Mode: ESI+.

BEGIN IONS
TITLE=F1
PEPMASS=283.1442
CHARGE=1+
91.054 12 C7H7+
94.065 1
106.065 4 C7H8N+
120.081 26 C8H10N+
130.065 31 C9H8N+
136.076 11 C8H10NO+
148.076 100 C9H10NO+
149.096 2
163.112 1
177.091 2
190.086 77 C11H12NO2+
191.107 2
201.091 1
205.123 1
219.102 2
223.133 4
251.128 4
283.144 5 C17H19N2O2+ (precursor)
END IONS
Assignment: Ion C17H19N2O2+, likely [M+H]+ of C17H18N2O2; structure open. Confidence 0.97. RT = 451 s.
Candidates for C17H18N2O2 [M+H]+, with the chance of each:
- N-phenyl-3-[(2-phenylacetyl)amino]propanamide, O=C(Cc1ccccc1)NCCC(=O)Nc1ccccc1: 6%
- Nc1ccccc1C(=O)CCNC(=O)Cc1ccccc1 (in silico): 4%
- not listed: 90%

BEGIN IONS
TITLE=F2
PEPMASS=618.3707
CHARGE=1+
83.049 1
83.086 2
87.044 3
89.060 10 C4H9O2+
99.044 1
113.060 1
115.076 32 C6H11O2+
117.055 100 C5H9O3+
117.091 2
127.076 3
133.086 5 C6H13O3+
137.060 1
143.107 10 C8H15O2+
159.102 1
161.081 12 C7H13O4+
166.123 1
177.113 1
447.348 2
END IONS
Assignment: Ion C27H56NO14+, likely [M+NH4]+ of C27H52O14; structure open. Confidence 0.93. RT = 433 s.
Candidates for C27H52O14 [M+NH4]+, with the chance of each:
- C=COCCOCCOCCOCCOCCOCCOCCOCCOCCOCCOCCOCC(=O)OC: 27%
- C=COCCOCCOCCOCCOCCOCCOCCOCCOCCOCCOCCOCCC(=O)O: 8%
- CCCC(=O)OCCOCCOCCOCCOCCOCCOCCOCCOCCOCCOCC(=O)OC: 5%
- not listed: 60%

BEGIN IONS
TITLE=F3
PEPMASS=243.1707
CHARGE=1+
81.070 11 C6H9+
84.045 16 C4H6NO+
86.097 9 C5H12N+
100.112 19 C6H14N+
107.086 12 C8H11+
109.101 24 C8H13+
116.071 9 C5H10NO2+
123.117 9 C9H15+
133.101 45 C10H13+
140.144 9 C9H18N+
151.112 53 C10H15O+
165.091 10 C10H13O2+
166.123 8 C10H16NO+
168.139 100 C10H18NO+
183.102 18 C10H15O3+
183.138 11 C11H19O2+
200.165 79 C11H22NO2+
243.171 68 C12H23N2O3+ (precursor)
END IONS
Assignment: Best ion formula, uncertain: C12H23N2O3+. Confidence 0.72. RT = 350 s

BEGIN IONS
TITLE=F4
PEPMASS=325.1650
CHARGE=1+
121.065 21 C8H9O+
127.076 41 C7H11O2+
139.076 40 C8H11O2+
159.081 18 C11H11O+
177.091 29 C11H13O2+
187.112 24 C13H15O+
205.086 19 C12H13O3+
205.123 18 C13H17O2+
215.107 20 C14H15O2+
219.138 32 C14H19O2+
229.123 22 C15H17O2+
233.118 100 C14H17O3+
247.133 44 C15H19O3+
265.144 23 C15H21O4+
275.127 60 C16H19O4+
293.139 35 C16H21O5+
307.154 24 C17H23O5+
325.165 40 C17H25O6+ (precursor)
END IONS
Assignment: Ion C17H25O6+, likely [M+H]+ of C17H24O6; structure open. Confidence 0.76. RT = 408 s

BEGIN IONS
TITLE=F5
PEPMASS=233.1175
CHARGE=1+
79.054 3 C6H7+
81.070 16 C6H9+
109.065 28 C7H9O+
131.086 3 C10H11+
137.060 11 C8H9O2+
145.065 3 C10H9O+
145.101 10 C11H13+
155.086 2 C12H11+
159.081 9 C11H11O+
173.096 18 C12H13O+
177.055 5 C10H9O3+
183.081 3 C13H11O+
191.107 4 C12H15O2+
201.091 22 C13H13O2+
205.123 6 C13H17O2+
215.107 4 C14H15O2+
218.094 2
233.117 100 C14H17O3+ (precursor)
END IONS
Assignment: Ion formula C14H17O3+; adduct and structure open. Confidence 1.00. Co-elutes with F4, which gives this ion as a fragment: possibly formed in the source. RT = 407 s

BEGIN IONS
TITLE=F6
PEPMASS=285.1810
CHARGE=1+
83.061 30 C4H7N2+
84.045 8 C4H6NO+
97.101 9 C7H13+
119.086 7 C9H11+
125.096 100 C8H13O+
142.123 39 C8H16NO+
143.082 91 C6H11N2O2+
144.066 58 C6H10NO3+
147.081 9 C10H11O+
165.091 8 C10H13O2+
175.076 10 C11H11O2+
193.086 11 C11H13O3+
193.105 6
207.102 11 C12H15O3+
221.081 8
225.112 6 C12H17O4+
235.097 6
253.107 13
END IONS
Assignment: Ion C14H25N2O4+, likely [M+H]+ of C14H24N2O4; structure open. Confidence 0.80. RT = 408 s.
Candidates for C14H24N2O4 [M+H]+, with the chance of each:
- CCCCCC=CC(=O)NC(CCC(N)=O)C(=O)OC (in silico): 10%
- not listed: 90%

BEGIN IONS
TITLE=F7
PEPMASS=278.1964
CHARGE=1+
81.034 24 C5H5O+
129.055 6 C6H9O3+
133.101 18 C10H13+
141.055 35 C7H9O3+
141.128 8 C9H17O+
147.117 15 C11H15+
151.112 27 C10H15O+
158.060 11
165.128 100 C11H17O+
169.123 11 C10H17O2+
175.112 8 C12H15O+
186.055 20
193.123 9 C12H17O2+
207.138 9 C13H19O2+
211.133 9 C12H19O3+
218.082 16
225.149 55 C13H21O3+
243.159 34 C13H23O4+
END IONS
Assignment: Ion C13H28NO5+, likely [M+NH4]+ of C13H24O5; structure open. Confidence 0.99. RT = 399 s

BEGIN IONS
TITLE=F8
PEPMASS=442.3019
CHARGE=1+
83.086 28 C6H11+
89.060 76 C4H9O2+
99.044 7 C5H7O2+
111.081 18 C7H11O+
115.076 25 C6H11O2+
117.055 90 C5H9O3+
127.076 33 C7H11O2+
129.091 8 C7H13O2+
133.086 45 C6H13O3+
143.107 100 C8H15O2+
155.107 25 C9H15O2+
161.081 11 C7H13O4+
177.113 27 C8H17O4+
347.149 8
375.143 8
393.156 9
393.248 11 C19H37O8+
407.170 7
END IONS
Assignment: Ion C20H44NO9+, likely [M+NH4]+ of C20H40O9; structure open. Confidence 0.97. RT = 412 s

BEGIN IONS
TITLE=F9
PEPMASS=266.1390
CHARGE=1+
105.070 1 C8H9+
115.075 6
117.055 2
119.073 6
120.081 9 C8H10N+
121.065 4 C8H9O+
129.070 1 C10H9+
131.049 1
135.080 4 C9H11O+
146.097 43 C10H12N+
178.123 1 C11H16NO+
206.118 100 C12H16NO2+
266.139 10 C14H20NO4+ (precursor)
END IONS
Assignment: Level 3: related to the [M+H]+ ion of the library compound, CC(Cc1ccccc1)NC(CC(=O)O)C(=O)O, with +CH2 (+14.0157 Da). Likely C14H19NO4, observed as [M+H]+. Reads as one more CH2 (methylated form or homolog). The link is tentative. RT = 350 s

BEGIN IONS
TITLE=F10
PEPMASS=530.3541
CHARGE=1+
83.086 32 C6H11+
87.044 13 C4H7O2+
89.060 93 C4H9O2+
99.044 17 C5H7O2+
111.081 31 C7H11O+
115.076 19 C6H11O2+
117.055 57 C5H9O3+
127.076 15 C7H11O2+
133.086 64 C6H13O3+
143.107 100 C8H15O2+
155.107 45 C9H15O2+
177.112 20 C8H17O4+
375.144 10
435.164 10
447.347 12
463.153 13
481.168 12
481.300 10
END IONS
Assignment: Ion C24H52NO11+, likely [M+NH4]+ of C24H48O11; structure open. Confidence 0.93. RT = 425 s

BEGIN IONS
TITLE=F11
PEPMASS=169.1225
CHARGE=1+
79.055 1
81.070 14 C6H9+
85.065 2 C5H9O+
91.054 1
93.070 1 C7H9+
95.049 2
95.086 4 C7H11+
99.081 26 C6H11O+
105.070 1 C8H9+
107.086 1 C8H11+
109.065 3 C7H9O+
109.101 5 C8H13+
123.117 5 C9H15+
133.102 1 C10H13+
141.092 1 C8H13O2+
141.128 100 C9H17O+
151.112 1 C10H15O+
169.122 9 C10H17O2+ (precursor)
END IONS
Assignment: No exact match. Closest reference: Safranal, CC1=C(C=O)C(C)(C)CC=C1 ([M+H]+ 151.1117), shifted by +18.0106 (+H2O). Ion formula C10H17O2+. Suggests water added: a hydrated form, or a less dehydrated ion of the same compound. The formula is firmer than the structure. RT = 395 s

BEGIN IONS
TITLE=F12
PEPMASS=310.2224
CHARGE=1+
83.086 39 C6H11+
89.060 12 C4H9O2+
109.065 4
111.081 43 C7H11O+
115.076 7 C6H11O2+
117.055 5 C5H9O3+
120.081 8
127.076 8 C7H11O2+
129.091 5 C7H13O2+
133.086 18 C6H13O3+
143.107 100 C8H15O2+
151.097 5 C6H15O4+
155.107 7 C9H15O2+
207.102 5
250.108 7
278.104 5
278.140 5
293.138 4
END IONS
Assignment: Ion C14H32NO6+, likely [M+NH4]+ of C14H28O6; structure open. Confidence 0.95. RT = 394 s

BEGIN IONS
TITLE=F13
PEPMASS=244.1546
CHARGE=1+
79.054 3
81.070 4
97.101 11 C7H13+
102.055 41 C4H8NO2+
111.044 3
120.066 4 C4H10NO3+
125.096 100 C8H13O+
149.096 13 C10H13O+
151.112 10 C10H15O+
167.107 6 C10H15O2+
177.091 10 C11H13O2+
184.133 9 C10H18NO2+
195.102 17 C11H15O3+
212.128 4
213.112 25 C11H17O4+
226.144 15 C12H20NO3+
227.128 11 C12H19O4+
244.155 8 C12H22NO4+ (precursor)
END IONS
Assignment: Ion formula C12H22NO4+; adduct and structure open. Class: Carboxylic acids and derivatives. Confidence 1.00. RT = 422 s

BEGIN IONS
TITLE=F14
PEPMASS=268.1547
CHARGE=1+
135.011 5
147.081 5 C10H11O+
148.075 4 C9H10NO+
152.071 12 C8H10NO2+
176.070 3
176.107 7 C11H14NO+
190.123 21 C12H16NO+
200.107 5 C13H14NO+
205.123 3
208.099 6
208.133 4
218.118 9 C13H16NO2+
220.028 12
236.092 8
236.128 8 C13H18NO3+
250.144 100 C14H20NO3+
251.128 8 C14H19O4+
268.154 31 C14H22NO4+ (precursor)
END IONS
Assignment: Ion formula C14H22NO4+; adduct and structure open. Confidence 1.00. RT = 366 s

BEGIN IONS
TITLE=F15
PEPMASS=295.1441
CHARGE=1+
91.054 20 C7H7+
118.065 1
130.065 1
132.044 2
132.081 4 C9H10N+
159.092 53 C10H11N2+
160.076 100 C10H10NO+
177.102 57 C10H13N2O+
263.164 2
277.134 9 C18H17N2O+
295.143 22 C18H19N2O2+ (precursor)
END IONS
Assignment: Ion C18H19N2O2+, likely [M+H]+ of C18H18N2O2; structure open. Confidence 0.98. RT = 401 s.
Candidates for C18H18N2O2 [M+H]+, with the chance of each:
- O=C(Cc1ccccc1)NCCc1c[nH]c2ccc(O)cc12 (in silico): 6%
- N-[2-(2-oxo-1,3-dihydroindol-3-yl)ethyl]-2-phenylacetamide, O=C(Cc1ccccc1)NCCC1C(=O)Nc2ccccc21: 4%
- not listed: 90%

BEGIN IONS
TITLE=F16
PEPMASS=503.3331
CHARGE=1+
84.081 25 C5H10N+
113.060 6 C6H9O2+
141.055 5 C7H9O3+
142.087 11 C7H12NO2+
144.102 13 C7H14NO2+
150.091 3 C9H12NO+
167.118 10 C9H15N2O+
173.081 5 C8H13O4+
182.118 22 C10H16NO2+
209.131 3
227.140 11 C11H19N2O3+
241.155 6 C12H21N2O3+
242.140 5
259.166 6 C12H23N2O4+
301.176 10 C14H25N2O5+
411.286 12 C22H39N2O5+
429.297 55 C22H41N2O6+
503.334 100 C25H47N2O8+ (precursor)
END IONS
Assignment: Ion C25H47N2O8+, likely [M+H]+ of C25H46N2O8; structure open. Class: Carboxylic acids and derivatives. Confidence 0.95. RT = 443 s

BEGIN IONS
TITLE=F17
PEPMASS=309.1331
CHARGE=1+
175.076 16 C11H11O2+
189.091 34 C12H13O2+
195.102 39 C11H15O3+
197.081 55 C10H13O4+
199.076 44 C13H11O2+
203.107 25 C13H15O2+
217.086 55 C13H13O3+
227.071 23 C14H11O3+
231.102 100 C14H15O3+
241.086 18 C15H13O3+
247.097 20 C14H15O4+
249.112 27 C14H17O4+
259.097 46 C15H15O4+
263.128 49 C15H19O4+
273.113 20 C16H17O4+
277.108 21 C15H17O5+
291.123 57 C16H19O5+
309.133 32 C16H21O6+ (precursor)
END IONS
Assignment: Ion C16H21O6+, likely [M+H]+ of C16H20O6; structure open. Class: Prenol lipids. Confidence 0.97. RT = 440 s.
Candidates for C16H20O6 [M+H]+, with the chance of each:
- COC1=C(OC)C(=O)C(CCC2(C)CCC(=O)O2)=C(C)C1=O: 30%
- COC1=C(OC)C(=O)C(CC=C(C)CCC(=O)O)=C(C)C1=O: 17%
- COCC12C(=O)C(OC)=CC(=O)C1CC=C(C)C2CC(=O)O: 9%
- C=CCC1=C(C(C)(C)CC(=O)O)C(=O)C(OC)=C(OC)C1=O: 4%
- not listed: 40%

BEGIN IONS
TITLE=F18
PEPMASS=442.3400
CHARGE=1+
83.086 15 C6H11+
89.060 12 C4H9O2+
99.044 5 C5H7O2+
111.081 16 C7H11O+
115.075 23 C6H11O2+
117.055 79 C5H9O3+
117.091 37 C6H13O2+
127.075 100 C7H11O2+
133.086 8 C6H13O3+
143.107 41 C8H15O2+
155.107 11 C9H15O2+
159.102 10 C8H15O3+
161.081 8 C7H13O4+
175.133 16 C9H19O3+
347.149 6
375.143 6
393.156 7
410.230 7
END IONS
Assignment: Ion C21H48NO8+, likely [M+NH4]+ of C21H44O8; structure open. Confidence 0.97. RT = 423 s

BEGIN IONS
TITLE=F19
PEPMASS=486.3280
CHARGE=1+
83.086 25 C6H11+
87.044 8 C4H7O2+
89.060 74 C4H9O2+
99.044 6 C5H7O2+
111.081 17 C7H11O+
115.076 22 C6H11O2+
117.055 66 C5H9O3+
127.076 22 C7H11O2+
129.091 6 C7H13O2+
133.086 65 C6H13O3+
143.107 100 C8H15O2+
155.107 23 C9H15O2+
161.081 8 C7H13O4+
177.113 15 C8H17O4+
313.143 6
419.178 6
437.274 9 C21H41O9+
447.348 7
END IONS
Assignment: Ion C22H48NO10+, likely [M+NH4]+ of C22H44O10; structure open. Confidence 0.96. RT = 419 s

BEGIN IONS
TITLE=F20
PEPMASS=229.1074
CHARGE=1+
79.055 2
81.070 2
91.054 5 C7H7+
95.049 9 C6H7O+
97.065 2
109.065 7 C7H9O+
111.044 3
119.049 2
123.044 25 C7H7O2+
125.060 3
127.076 8 C7H11O2+
137.060 5 C8H9O2+
151.076 3
155.071 100 C8H11O3+
165.055 3
169.086 28 C9H13O3+
197.081 7 C10H13O4+
229.107 3 C11H17O5+ (precursor)
END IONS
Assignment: Ion C11H17O5+, likely [M+H]+ of C11H16O5; structure open. Confidence 0.94. RT = 390 s

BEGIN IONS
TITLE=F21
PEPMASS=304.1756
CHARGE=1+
95.086 29 C7H11+
102.055 68
109.101 48 C8H13+
110.060 47
135.081 32 C9H11O+
142.087 49
144.066 36
149.096 43 C10H13O+
177.091 72 C11H13O2+
195.102 70 C11H15O3+
205.086 36 C12H13O3+
209.118 45 C12H17O3+
223.097 36 C12H15O4+
237.113 87 C13H17O4+
241.107 36 C12H17O5+
255.123 100 C13H19O5+
269.139 36 C14H21O5+
272.092 39
END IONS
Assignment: Ion formula C14H26NO6+; adduct and structure open. Confidence 0.99. RT = 411 s

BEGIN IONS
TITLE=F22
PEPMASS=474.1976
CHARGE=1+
259.097 33 C15H15O4+
273.112 39
287.092 33
301.107 42
315.123 34 C18H19O5+
319.118 87
329.102 41 C18H17O6+
333.134 39 C18H21O6+
347.113 49 C18H19O7+
361.128 47 C19H21O7+
365.124 100 C18H21O8+
379.139 64 C19H23O8+
389.118 36
393.159 30
407.131 67
425.142 43
439.157 45
447.348 35
END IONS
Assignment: Ion formula C21H32NO11+; adduct and structure open. Confidence 0.97. RT = 350 s

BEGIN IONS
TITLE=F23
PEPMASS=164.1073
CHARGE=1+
91.054 2
93.070 8 C7H9+
105.070 11 C8H9+
109.065 1
119.049 59 C8H7O+
122.060 1
122.097 4 C8H12N+
136.076 1
160.134 1
164.107 100 C10H14NO+ (precursor)
END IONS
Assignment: Ion formula C10H14NO+; adduct and structure open. Class: Benzene and substituted derivatives. Confidence 1.00. RT = 351 s

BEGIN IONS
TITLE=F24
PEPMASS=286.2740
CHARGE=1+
95.086 4 C7H11+
98.097 2 C6H12N+
109.101 2 C8H13+
133.101 2
137.096 3 C9H13O+
156.175 3 C10H22N+
169.122 2
191.107 2
196.206 46 C13H26N+
212.145 3
226.181 2
237.076 3
237.113 3
250.253 3 C17H32N+
254.154 2
268.264 19 C17H34NO+
269.139 2
286.275 100 C17H36NO2+ (precursor)
END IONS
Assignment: Ion C17H36NO2+, likely [M+H]+ of C17H35NO2; structure open. Confidence 0.83. RT = 426 s

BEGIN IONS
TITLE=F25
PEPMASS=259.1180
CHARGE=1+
87.044 100 C4H7O2+
93.070 5 C7H9+
121.029 4 C7H5O2+
121.065 6 C8H9O+
121.101 4
123.081 5 C8H11O+
125.060 6 C7H9O2+
139.076 7 C8H11O2+
149.060 4 C9H9O2+
149.096 5 C10H13O+
153.055 4 C8H9O3+
155.071 62 C8H11O3+
167.071 10 C9H11O3+
173.081 11 C8H13O4+
177.091 4 C11H13O2+
185.082 4 C9H13O4+
199.097 8 C10H15O4+
199.113 5
END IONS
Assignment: Best ion formula, uncertain: C12H19O6+. Confidence 0.89. RT = 411 s

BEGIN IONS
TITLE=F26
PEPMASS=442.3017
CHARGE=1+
83.086 19 C6H11+
87.044 7 C4H7O2+
89.060 100 C4H9O2+
99.044 21 C5H7O2+
111.081 10 C7H11O+
129.091 8 C7H13O2+
133.086 66 C6H13O3+
143.107 57 C8H15O2+
155.107 46 C9H15O2+
177.112 31 C8H17O4+
315.122 8
333.133 6
347.149 9
365.159 6
375.143 8
393.155 11
393.248 24 C19H37O8+
407.166 8
END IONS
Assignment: Ion C20H44NO9+, likely [M+NH4]+ of C20H40O9; structure open. Confidence 0.99. RT = 438 s

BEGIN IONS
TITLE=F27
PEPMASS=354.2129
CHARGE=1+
83.049 5 C5H7O+
87.044 7 C4H7O2+
115.076 9 C6H11O2+
117.055 60 C5H9O3+
127.076 100 C7H11O2+
137.096 4
145.086 68 C7H13O3+
151.984 4
161.081 6 C7H13O4+
165.091 6 C10H13O2+
262.108 7
274.076 7
291.159 4
292.032 4
306.048 5
319.154 9
322.129 5
337.164 8
END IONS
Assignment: Ion C15H32NO8+, likely [M+NH4]+ of C15H28O8; structure open. Confidence 0.95. RT = 410 s

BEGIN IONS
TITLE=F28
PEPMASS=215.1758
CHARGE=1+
81.070 7 C6H9+
95.086 12 C7H11+
109.101 5 C8H13+
113.071 17 C5H9N2O+
114.055 15 C5H8NO2+
137.096 9 C9H13O+
152.144 10 C10H18N+
154.159 89 C10H20N+
155.071 5
155.143 6 C10H19O+
156.081 13
165.091 8
169.170 4 C10H21N2+
180.139 12 C11H18NO+
182.985 4
197.165 66 C11H21N2O+
198.185 20
215.176 100 C11H23N2O2+ (precursor)
END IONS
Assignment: Ion C11H23N2O2+, likely [M+H]+ of C11H22N2O2; structure open. Confidence 0.84. RT = 382 s

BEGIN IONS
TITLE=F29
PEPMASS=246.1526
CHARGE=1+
79.055 3
81.070 3
93.070 8 C7H9+
95.086 3
107.086 9 C8H11+
109.101 17 C8H13+
113.042 7 C6H9S+
127.058 6 C7H11S+
133.101 6 C10H13+
135.117 23 C10H15+
137.060 4
151.112 4 C10H15O+
165.055 5
169.105 100 C10H17S+
186.131 5 C10H20NS+
197.100 4
229.126 30 C12H21O2S+
246.151 6 C12H24NO2S+ (precursor)
END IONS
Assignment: Ion formula C12H24NO2S+; adduct and structure open. Confidence 1.00. RT = 369 s

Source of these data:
Source given for the study: environmental samples
Acquired on: Q Exactive
Material: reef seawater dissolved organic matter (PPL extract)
Setting: coral reef, Moorea
Extract: solid-phase extraction (PPL)
Title: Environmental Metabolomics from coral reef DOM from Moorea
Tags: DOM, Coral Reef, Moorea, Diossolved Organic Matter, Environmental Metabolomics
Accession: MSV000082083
